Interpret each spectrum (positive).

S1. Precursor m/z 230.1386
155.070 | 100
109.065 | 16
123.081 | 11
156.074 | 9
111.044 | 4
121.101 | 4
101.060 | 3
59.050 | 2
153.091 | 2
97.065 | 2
The ion is C11H20NO4+. RT = 2.5 min.
Annotated peaks: 155.070 = C8H11O3+ loss of C3H9NO; 111.044 = C6H7O2+; 109.065 = C7H9O+

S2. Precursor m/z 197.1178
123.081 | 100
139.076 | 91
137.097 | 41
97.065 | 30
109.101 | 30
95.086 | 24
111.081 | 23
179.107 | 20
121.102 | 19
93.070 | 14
The ion is C11H17O3+. RT = 2.5 min.
Annotated peaks: 179.107 = C11H15O2+ loss of H2O; 139.076 = C8H11O2+ loss of C3H6O; 111.081 = C7H11O+ loss of C4H6O2; 109.101 = C8H13+ loss of C3H4O3; 97.065 = C6H9O+; 95.086 = C7H11+; 93.070 = C7H9+

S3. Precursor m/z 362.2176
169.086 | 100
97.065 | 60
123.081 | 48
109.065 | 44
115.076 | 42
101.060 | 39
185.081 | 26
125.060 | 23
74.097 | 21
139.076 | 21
Tentative composition C17H32NO7+. RT = 2.5 min.
Annotated peaks: 185.081 = C9H13O4+; 169.086 = C9H13O3+; 139.076 = C8H11O2+; 125.060 = C7H9O2+; 115.076 = C6H11O2+; 109.065 = C7H9O+; 101.060 = C5H9O2+; 97.065 = C6H9O+

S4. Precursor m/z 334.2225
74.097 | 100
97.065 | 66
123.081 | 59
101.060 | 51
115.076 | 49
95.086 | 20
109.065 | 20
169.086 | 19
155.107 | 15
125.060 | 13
Tentative composition C16H32NO6+. RT = 2.5 min.
Annotated peaks: 169.086 = C9H13O3+; 155.107 = C9H15O2+; 125.060 = C7H9O2+; 115.076 = C6H11O2+; 109.065 = C7H9O+; 101.060 = C5H9O2+; 97.065 = C6H9O+; 95.086 = C7H11+

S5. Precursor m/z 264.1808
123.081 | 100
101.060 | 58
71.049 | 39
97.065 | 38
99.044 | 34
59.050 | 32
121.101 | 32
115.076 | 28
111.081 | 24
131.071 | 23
C12H26NO5+; most likely C12H22O5 as [M+NH4]+. No structure assigned. RT = 2.5 min.
Annotated peaks: 131.071 = C6H11O3+; 115.076 = C6H11O2+; 111.081 = C7H11O+; 101.060 = C5H9O2+; 99.044 = C5H7O2+; 97.065 = C6H9O+; 71.049 = C4H7O+; 59.050 = C3H7O+

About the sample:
Source: Mus musculus
Mass spectrometer: Q Exactive
Study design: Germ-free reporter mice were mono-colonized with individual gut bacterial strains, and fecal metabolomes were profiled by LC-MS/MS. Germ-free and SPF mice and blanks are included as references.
Material: feces
Treatment: mono-colonized with Bacteroides dorei
Title: Mono-Colonized GF Reporter Mice
